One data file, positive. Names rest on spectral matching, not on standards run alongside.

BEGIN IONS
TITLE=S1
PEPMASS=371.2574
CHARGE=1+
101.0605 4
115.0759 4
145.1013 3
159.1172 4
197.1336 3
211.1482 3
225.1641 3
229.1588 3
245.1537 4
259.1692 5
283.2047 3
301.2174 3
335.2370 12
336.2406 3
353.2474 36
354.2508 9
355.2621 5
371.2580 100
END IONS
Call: Ion formula C24H35O3+; adduct and structure open. Likely class: Steroids and steroid derivatives. May be an in-source fragment. Estimated probability 1.00. RT 555 s.
Fragment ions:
- 101.0605 = C5H9O2+
- 115.0759 = C6H11O2+
- 145.1013 = C11H13+
- 159.1172 = C12H15+
- 197.1336 = C15H17+
- 211.1482 = C16H19+
- 225.1641 = C17H21+
- 229.1588 = C16H21O+
- 245.1537 = C16H21O2+
- 259.1692 = C17H23O2+
- 301.2174 = C20H29O2+
- 335.2370 = C24H31O+
- 353.2474 = C24H33O2+
- 371.2580 = C24H35O3+ (precursor)

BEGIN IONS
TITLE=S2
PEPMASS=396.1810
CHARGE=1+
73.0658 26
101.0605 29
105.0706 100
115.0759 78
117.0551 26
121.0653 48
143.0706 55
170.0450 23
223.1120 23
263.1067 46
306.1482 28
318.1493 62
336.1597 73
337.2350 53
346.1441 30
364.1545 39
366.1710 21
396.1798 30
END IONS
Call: Ion formula C23H26NO5+; adduct and structure open. Estimated probability 1.00. RT 537 s.
Fragment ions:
- 73.0658 = C4H9O+
- 101.0605 = C5H9O2+
- 105.0706 = C8H9+
- 115.0759 = C6H11O2+
- 117.0551 = C5H9O3+
- 121.0653 = C8H9O+
- 170.0450 = C7H8NO4+
- 223.1120 = C16H15O+
- 263.1067 = C18H15O2+
- 318.1493 = C21H20NO2+
- 336.1597 = C21H22NO3+
- 346.1441 = C22H20NO3+
- 364.1545 = C22H22NO4+
- 366.1710 = C22H24NO4+
- 396.1798 = C23H26NO5+ (precursor)

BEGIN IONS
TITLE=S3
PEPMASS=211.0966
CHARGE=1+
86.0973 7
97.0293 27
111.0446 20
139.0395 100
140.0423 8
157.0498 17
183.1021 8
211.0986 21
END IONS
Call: Ion formula C11H15O4+; adduct and structure open. Estimated probability 1.00. RT 540 s.
Fragment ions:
- 97.0293 = C5H5O2+
- 111.0446 = C6H7O2+
- 139.0395 = C7H7O3+
- 157.0498 = C7H9O4+
- 183.1021 = C10H15O3+
- 211.0986 = C11H15O4+ (precursor)

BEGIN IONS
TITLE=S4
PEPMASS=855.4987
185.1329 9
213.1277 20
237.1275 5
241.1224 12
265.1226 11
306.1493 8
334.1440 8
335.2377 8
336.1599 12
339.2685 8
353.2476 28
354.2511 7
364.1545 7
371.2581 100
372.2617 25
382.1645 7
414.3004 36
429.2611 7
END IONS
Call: No confident match or formula. RT 547 s.

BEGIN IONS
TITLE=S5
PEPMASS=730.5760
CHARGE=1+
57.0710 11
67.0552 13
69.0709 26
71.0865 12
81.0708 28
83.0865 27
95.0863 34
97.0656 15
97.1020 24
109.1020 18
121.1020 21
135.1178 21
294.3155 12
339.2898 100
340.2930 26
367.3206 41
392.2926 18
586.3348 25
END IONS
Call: Ion formula C41H81NO7P+; adduct and structure open. Likely class: Glycerophospholipids. Estimated probability 1.00. RT 541 s.
Fragment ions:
- 57.0710 = C4H9+
- 67.0552 = C5H7+
- 69.0709 = C5H9+
- 71.0865 = C5H11+
- 81.0708 = C6H9+
- 83.0865 = C6H11+
- 95.0863 = C7H11+
- 97.0656 = C6H9O+
- 97.1020 = C7H13+
- 109.1020 = C8H13+
- 121.1020 = C9H13+
- 135.1178 = C10H15+
- 294.3155 = C20H40N+
- 339.2898 = C21H39O3+
- 367.3206 = C23H43O3+
- 392.2926 = C20H43NO4P+

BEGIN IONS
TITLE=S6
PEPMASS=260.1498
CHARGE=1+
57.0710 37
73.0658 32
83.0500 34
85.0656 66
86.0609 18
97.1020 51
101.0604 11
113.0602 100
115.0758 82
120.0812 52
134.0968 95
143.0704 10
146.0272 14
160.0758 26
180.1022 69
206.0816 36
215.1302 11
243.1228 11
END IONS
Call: Ion formula C12H22NO5+; adduct and structure open. Estimated probability 0.92. RT 535 s.
Fragment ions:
- 57.0710 = C4H9+
- 73.0658 = C4H9O+
- 83.0500 = C5H7O+
- 85.0656 = C5H9O+
- 97.1020 = C7H13+
- 101.0604 = C5H9O2+
- 113.0602 = C6H9O2+
- 115.0758 = C6H11O2+
- 160.0758 = C10H10NO+
- 180.1022 = C10H14NO2+
- 243.1228 = C12H19O5+

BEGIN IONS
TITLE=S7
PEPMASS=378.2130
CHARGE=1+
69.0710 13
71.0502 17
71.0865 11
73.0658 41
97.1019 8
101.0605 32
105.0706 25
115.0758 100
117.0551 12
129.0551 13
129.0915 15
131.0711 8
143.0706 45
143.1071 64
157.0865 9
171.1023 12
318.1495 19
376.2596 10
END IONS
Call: C17H32NO8+; most likely C17H28O8 as [M+NH4]+. No structure assigned. Estimated probability 0.93. RT 534 s.
Fragment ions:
- 69.0710 = C5H9+
- 71.0502 = C4H7O+
- 71.0865 = C5H11+
- 73.0658 = C4H9O+
- 97.1019 = C7H13+
- 101.0605 = C5H9O2+
- 105.0706 = C8H9+
- 115.0758 = C6H11O2+
- 117.0551 = C5H9O3+
- 129.0551 = C6H9O3+
- 129.0915 = C7H13O2+
- 131.0711 = C6H11O3+
- 143.1071 = C8H15O2+
- 157.0865 = C8H13O3+
- 171.1023 = C9H15O3+

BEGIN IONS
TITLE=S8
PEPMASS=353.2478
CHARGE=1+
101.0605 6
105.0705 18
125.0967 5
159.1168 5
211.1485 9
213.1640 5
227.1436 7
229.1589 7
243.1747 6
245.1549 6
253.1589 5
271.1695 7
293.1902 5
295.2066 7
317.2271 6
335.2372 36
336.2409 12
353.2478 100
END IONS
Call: Ion formula C24H33O2+; adduct and structure open. May be an in-source fragment. Estimated probability 0.99. RT 545 s.
Fragment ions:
- 101.0605 = C5H9O2+
- 105.0705 = C8H9+
- 125.0967 = C8H13O+
- 159.1168 = C12H15+
- 211.1485 = C16H19+
- 213.1640 = C16H21+
- 227.1436 = C16H19O+
- 229.1589 = C16H21O+
- 243.1747 = C17H23O+
- 245.1549 = C16H21O2+
- 253.1589 = C18H21O+
- 271.1695 = C18H23O2+
- 293.1902 = C21H25O+
- 295.2066 = C21H27O+
- 317.2271 = C24H29+
- 335.2372 = C24H31O+
- 353.2478 = C24H33O2+ (precursor)

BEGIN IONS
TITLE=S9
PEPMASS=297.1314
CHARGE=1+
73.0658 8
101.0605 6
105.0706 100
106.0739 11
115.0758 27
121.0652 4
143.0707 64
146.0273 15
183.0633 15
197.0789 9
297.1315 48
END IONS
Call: C13H22NaO6+; most likely C13H22O6 as [M+Na]+. No structure assigned. Estimated probability 0.94. RT 542 s.
Fragment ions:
- 73.0658 = C4H9O+
- 101.0605 = C5H9O2+
- 105.0706 = C8H9+
- 115.0758 = C6H11O2+
- 121.0652 = C8H9O+
- 183.0633 = C7H12NaO4+
- 197.0789 = C8H14NaO4+
- 297.1315 = C13H22NaO6+ (precursor)

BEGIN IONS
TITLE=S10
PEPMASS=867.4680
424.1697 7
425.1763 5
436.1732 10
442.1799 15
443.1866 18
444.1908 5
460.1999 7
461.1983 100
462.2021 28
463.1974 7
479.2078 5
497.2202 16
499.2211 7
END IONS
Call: No annotation. RT 547 s.

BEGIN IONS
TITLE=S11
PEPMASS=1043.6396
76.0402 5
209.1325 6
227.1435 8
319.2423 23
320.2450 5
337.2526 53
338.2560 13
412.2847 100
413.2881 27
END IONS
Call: Not annotated. RT 554 s.

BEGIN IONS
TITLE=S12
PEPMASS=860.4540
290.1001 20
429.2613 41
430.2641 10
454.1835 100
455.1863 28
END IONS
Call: Not annotated. RT 546 s.

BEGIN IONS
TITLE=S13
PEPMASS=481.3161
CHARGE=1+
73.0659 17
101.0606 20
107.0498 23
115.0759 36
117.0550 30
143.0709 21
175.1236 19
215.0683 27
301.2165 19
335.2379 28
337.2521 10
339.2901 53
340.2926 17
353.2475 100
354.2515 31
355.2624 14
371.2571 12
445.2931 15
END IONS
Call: C27H45O7+; most likely C27H44O7 as [M+H]+. No structure assigned. Estimated probability 0.91. RT 536 s.
Fragment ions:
- 73.0659 = C4H9O+
- 101.0606 = C5H9O2+
- 107.0498 = C7H7O+
- 115.0759 = C6H11O2+
- 117.0550 = C5H9O3+
- 301.2165 = C20H29O2+
- 335.2379 = C24H31O+
- 337.2521 = C24H33O+
- 339.2901 = C21H39O3+
- 353.2475 = C24H33O2+
- 355.2624 = C24H35O2+
- 371.2571 = C24H35O3+

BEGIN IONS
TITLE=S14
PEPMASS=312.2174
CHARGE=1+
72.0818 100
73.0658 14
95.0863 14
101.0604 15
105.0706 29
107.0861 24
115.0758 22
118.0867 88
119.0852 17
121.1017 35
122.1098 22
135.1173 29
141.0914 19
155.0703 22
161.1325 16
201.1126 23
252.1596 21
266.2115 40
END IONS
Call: C17H30NO4+; most likely C17H29NO4 as [M+H]+. No structure assigned. Estimated probability 0.83. RT 532 s.
Possible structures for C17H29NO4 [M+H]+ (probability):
- CCCCCC1C(=O)CCC1CC(=O)NC(C(=O)O)C(C)C (in silico), p=17%
- none of these, p=83%
Fragment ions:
- 72.0818 = C4H10N+
- 73.0658 = C4H9O+
- 95.0863 = C7H11+
- 101.0604 = C5H9O2+
- 105.0706 = C8H9+
- 107.0861 = C8H11+
- 115.0758 = C6H11O2+
- 118.0867 = C5H12NO2+
- 119.0852 = C9H11+
- 121.1017 = C9H13+
- 135.1173 = C10H15+
- 141.0914 = C8H13O2+
- 155.0703 = C8H11O3+
- 161.1325 = C12H17+
- 201.1126 = C10H17O4+
- 252.1596 = C14H22NO3+
- 266.2115 = C16H28NO2+

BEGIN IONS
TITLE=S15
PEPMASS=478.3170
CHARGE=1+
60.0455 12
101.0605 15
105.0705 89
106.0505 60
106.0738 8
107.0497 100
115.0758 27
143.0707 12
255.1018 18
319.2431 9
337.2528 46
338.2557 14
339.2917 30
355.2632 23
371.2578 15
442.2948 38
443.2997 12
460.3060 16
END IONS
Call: Ion formula C27H44NO6+; adduct and structure open. Likely class: Steroids and steroid derivatives. Estimated probability 1.00. RT 524 s.
Fragment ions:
- 60.0455 = C2H6NO+
- 101.0605 = C5H9O2+
- 105.0705 = C8H9+
- 106.0505 = C3H8NO3+
- 107.0497 = C7H7O+
- 115.0758 = C6H11O2+
- 255.1018 = C16H15O3+
- 319.2431 = C24H31+
- 337.2528 = C24H33O+
- 339.2917 = C21H39O3+
- 355.2632 = C24H35O2+
- 371.2578 = C24H35O3+
- 442.2948 = C27H40NO4+
- 460.3060 = C27H42NO5+

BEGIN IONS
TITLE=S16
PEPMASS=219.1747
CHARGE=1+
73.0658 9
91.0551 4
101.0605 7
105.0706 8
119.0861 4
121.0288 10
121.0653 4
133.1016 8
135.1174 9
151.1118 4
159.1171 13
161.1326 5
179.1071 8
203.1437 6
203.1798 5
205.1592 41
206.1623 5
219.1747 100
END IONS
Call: Ion formula C15H23O+; adduct and structure open. Estimated probability 1.00. RT 545 s.
Possible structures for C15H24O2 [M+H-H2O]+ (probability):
- 2,6-di-tert-butyl-4-methoxyphenol, COc1cc(C(C)(C)C)c(O)c(C(C)(C)C)c1, p=12%
- 3,5-Di-tert-butyl-4-hydroxybenzyl alcohol, CC(C)(C)c1cc(CO)cc(C(C)(C)C)c1O, p=10%
- none of these, p=78%
Fragment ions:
- 73.0658 = C4H9O+
- 91.0551 = C7H7+
- 105.0706 = C8H9+
- 119.0861 = C9H11+
- 121.0653 = C8H9O+
- 133.1016 = C10H13+
- 135.1174 = C10H15+
- 151.1118 = C10H15O+
- 159.1171 = C12H15+
- 161.1326 = C12H17+
- 203.1437 = C14H19O+
- 205.1592 = C14H21O+
- 219.1747 = C15H23O+ (precursor)

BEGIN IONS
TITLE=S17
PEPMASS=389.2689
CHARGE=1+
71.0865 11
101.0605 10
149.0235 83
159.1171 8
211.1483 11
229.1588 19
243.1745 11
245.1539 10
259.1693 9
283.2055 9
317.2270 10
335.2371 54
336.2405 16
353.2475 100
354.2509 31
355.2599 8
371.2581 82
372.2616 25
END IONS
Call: Ion formula C24H37O4+; adduct and structure open. Estimated probability 1.00. RT 545 s.
Fragment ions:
- 71.0865 = C5H11+
- 101.0605 = C5H9O2+
- 149.0235 = C8H5O3+
- 159.1171 = C12H15+
- 211.1483 = C16H19+
- 229.1588 = C16H21O+
- 243.1745 = C17H23O+
- 245.1539 = C16H21O2+
- 259.1693 = C17H23O2+
- 283.2055 = C20H27O+
- 317.2270 = C24H29+
- 335.2371 = C24H31O+
- 353.2475 = C24H33O2+
- 371.2581 = C24H35O3+

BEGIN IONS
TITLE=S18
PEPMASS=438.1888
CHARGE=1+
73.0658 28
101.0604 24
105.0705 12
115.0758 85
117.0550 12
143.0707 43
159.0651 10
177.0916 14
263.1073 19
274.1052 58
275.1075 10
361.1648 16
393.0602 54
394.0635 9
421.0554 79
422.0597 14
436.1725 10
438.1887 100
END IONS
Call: C23H29NNaO6+; most likely C23H29NO6 as [M+Na]+. No structure assigned. Estimated probability 0.91. RT 538 s.
Fragment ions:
- 73.0658 = C4H9O+
- 101.0604 = C5H9O2+
- 105.0705 = C8H9+
- 115.0758 = C6H11O2+
- 117.0550 = C5H9O3+
- 159.0651 = C7H11O4+
- 177.0916 = C11H13O2+
- 263.1073 = C18H15O2+
- 274.1052 = C13H17NNaO4+
- 438.1887 = C23H29NNaO6+ (precursor)

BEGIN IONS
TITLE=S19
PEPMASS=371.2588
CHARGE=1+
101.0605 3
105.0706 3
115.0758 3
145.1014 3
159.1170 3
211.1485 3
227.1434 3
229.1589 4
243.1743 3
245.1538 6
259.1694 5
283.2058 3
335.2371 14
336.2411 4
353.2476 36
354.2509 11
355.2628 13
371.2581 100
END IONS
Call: Ion formula C24H35O3+; adduct and structure open. Likely class: Steroids and steroid derivatives. May be an in-source fragment. Estimated probability 1.00. RT 544 s.
Fragment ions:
- 101.0605 = C5H9O2+
- 105.0706 = C8H9+
- 115.0758 = C6H11O2+
- 145.1014 = C11H13+
- 159.1170 = C12H15+
- 211.1485 = C16H19+
- 227.1434 = C16H19O+
- 229.1589 = C16H21O+
- 243.1743 = C17H23O+
- 245.1538 = C16H21O2+
- 259.1694 = C17H23O2+
- 283.2058 = C20H27O+
- 335.2371 = C24H31O+
- 353.2476 = C24H33O2+
- 371.2581 = C24H35O3+ (precursor)

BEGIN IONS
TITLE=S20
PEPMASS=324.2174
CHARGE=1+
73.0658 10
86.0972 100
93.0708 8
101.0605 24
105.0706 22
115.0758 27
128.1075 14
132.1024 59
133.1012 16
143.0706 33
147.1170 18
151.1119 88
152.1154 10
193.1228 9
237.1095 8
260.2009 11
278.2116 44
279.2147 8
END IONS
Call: Tentative: JA-L-Ile (C18H29NO4, [M+H]+), C(C(=O)NC(C(=O)O)C(C)CC)C1CCC(=O)C1CC=CCC, or a close isomer. RT 532 s.
Fragment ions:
- 86.0972 = C5H12N+
- 93.0708 = C7H9+
- 105.0706 = C8H9+
- 128.1075 = C7H14NO+
- 132.1024 = C6H14NO2+
- 133.1012 = C10H13+
- 147.1170 = C11H15+
- 151.1119 = C10H15O+
- 193.1228 = C12H17O2+
- 260.2009 = C17H26NO+
- 278.2116 = C17H28NO2+

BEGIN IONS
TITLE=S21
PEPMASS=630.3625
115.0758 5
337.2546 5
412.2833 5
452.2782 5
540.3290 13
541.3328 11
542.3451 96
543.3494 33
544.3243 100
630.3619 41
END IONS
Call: No annotation. RT 529 s.

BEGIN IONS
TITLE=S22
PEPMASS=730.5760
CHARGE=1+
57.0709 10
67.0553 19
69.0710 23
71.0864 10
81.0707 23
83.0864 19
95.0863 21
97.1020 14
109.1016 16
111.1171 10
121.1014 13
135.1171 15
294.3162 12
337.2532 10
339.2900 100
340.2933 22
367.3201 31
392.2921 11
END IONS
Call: Ion formula C41H81NO7P+; adduct and structure open. Likely class: Glycerophospholipids. Estimated probability 1.00. RT 530 s.
Fragment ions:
- 57.0709 = C4H9+
- 67.0553 = C5H7+
- 69.0710 = C5H9+
- 71.0864 = C5H11+
- 81.0707 = C6H9+
- 83.0864 = C6H11+
- 95.0863 = C7H11+
- 97.1020 = C7H13+
- 109.1016 = C8H13+
- 111.1171 = C8H15+
- 121.1014 = C9H13+
- 135.1171 = C10H15+
- 294.3162 = C20H40N+
- 339.2900 = C21H39O3+
- 367.3201 = C23H43O3+
- 392.2921 = C20H43NO4P+

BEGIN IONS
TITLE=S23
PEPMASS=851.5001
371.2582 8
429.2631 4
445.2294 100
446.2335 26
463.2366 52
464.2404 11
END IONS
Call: No annotation. RT 548 s.

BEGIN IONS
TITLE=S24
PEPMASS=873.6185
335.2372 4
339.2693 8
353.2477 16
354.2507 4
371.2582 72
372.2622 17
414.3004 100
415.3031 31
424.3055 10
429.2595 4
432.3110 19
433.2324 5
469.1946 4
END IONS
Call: Not annotated. RT 548 s.

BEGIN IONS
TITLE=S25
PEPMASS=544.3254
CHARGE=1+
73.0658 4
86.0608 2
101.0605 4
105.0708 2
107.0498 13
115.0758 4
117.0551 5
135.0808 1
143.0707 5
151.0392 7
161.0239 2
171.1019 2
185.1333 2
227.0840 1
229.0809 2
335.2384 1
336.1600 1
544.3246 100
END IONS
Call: C29H47NNaO7+; most likely C29H47NO7 as [M+Na]+. No structure assigned. Likely class: Steroids and steroid derivatives. Another ion of the same compound would help confirm this. Estimated probability 0.92. RT 523 s.
Fragment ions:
- 73.0658 = C4H9O+
- 86.0608 = C4H8NO+
- 101.0605 = C5H9O2+
- 105.0708 = C8H9+
- 107.0498 = C7H7O+
- 115.0758 = C6H11O2+
- 117.0551 = C5H9O3+
- 135.0808 = C9H11O+
- 151.0392 = C8H7O3+
- 161.0239 = C9H5O3+
- 171.1019 = C9H15O3+
- 185.1333 = C14H17+
- 544.3246 = C29H47NNaO7+ (precursor)

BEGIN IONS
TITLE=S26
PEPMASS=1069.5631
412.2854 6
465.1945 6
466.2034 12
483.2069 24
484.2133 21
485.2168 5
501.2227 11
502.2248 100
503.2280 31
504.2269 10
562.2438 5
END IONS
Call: Not annotated. RT 555 s.

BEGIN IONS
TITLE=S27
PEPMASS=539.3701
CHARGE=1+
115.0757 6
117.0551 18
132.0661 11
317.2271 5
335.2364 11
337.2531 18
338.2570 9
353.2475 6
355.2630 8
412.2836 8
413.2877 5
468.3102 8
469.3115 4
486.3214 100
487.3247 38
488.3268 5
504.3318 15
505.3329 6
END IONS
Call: C29H51N2O7+; most likely C29H47NO7 as [M+NH4]+. No structure assigned. Likely class: Steroids and steroid derivatives. Estimated probability 0.99. RT 522 s.
Fragment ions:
- 115.0757 = C6H11O2+
- 117.0551 = C5H9O3+
- 132.0661 = C5H10NO3+
- 335.2364 = C19H31N2O3+
- 486.3214 = C29H44NO5+
- 504.3318 = C29H46NO6+

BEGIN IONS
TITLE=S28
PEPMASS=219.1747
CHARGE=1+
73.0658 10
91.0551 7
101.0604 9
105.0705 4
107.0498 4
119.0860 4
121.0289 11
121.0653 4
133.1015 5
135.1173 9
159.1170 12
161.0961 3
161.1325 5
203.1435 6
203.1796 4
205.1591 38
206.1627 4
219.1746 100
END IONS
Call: Ion formula C15H23O+; adduct and structure open. Estimated probability 1.00. RT 534 s.
Possible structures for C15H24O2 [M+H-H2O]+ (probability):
- 2,6-di-tert-butyl-4-methoxyphenol, COc1cc(C(C)(C)C)c(O)c(C(C)(C)C)c1, p=12%
- 3,5-Di-tert-butyl-4-hydroxybenzyl alcohol, CC(C)(C)c1cc(CO)cc(C(C)(C)C)c1O, p=10%
- none of these, p=78%
Fragment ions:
- 73.0658 = C4H9O+
- 91.0551 = C7H7+
- 105.0705 = C8H9+
- 107.0498 = C7H7O+
- 119.0860 = C9H11+
- 121.0653 = C8H9O+
- 133.1015 = C10H13+
- 135.1173 = C10H15+
- 159.1170 = C12H15+
- 161.0961 = C11H13O+
- 161.1325 = C12H17+
- 203.1435 = C14H19O+
- 205.1591 = C14H21O+
- 219.1746 = C15H23O+ (precursor)

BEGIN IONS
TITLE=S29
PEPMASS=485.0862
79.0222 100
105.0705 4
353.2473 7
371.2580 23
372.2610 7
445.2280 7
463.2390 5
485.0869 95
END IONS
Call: Not annotated. RT 547 s.

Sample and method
Organism or sample type: Fusarium fujikuroi
Mass spectrometer: Q Exactive
Study design: Fusarium fujikuroi was grown in high- or low-nitrogen ICI medium, with or without conditioned medium from Ralstonia solanacearum GMI1000 or its ralsolamycin-deficient ΔrmyA mutant. The study asks how the bacterial lipopeptide ralsolamycin changes fungal secondary metabolite production.
Medium: high-nitrogen ICI medium (60 mM NH4NO3)
Material: culture extract
Treatment: conditioned medium of R. solanacearum ΔrmyA mutant (no ralsolamycin)
Study: Fusarium
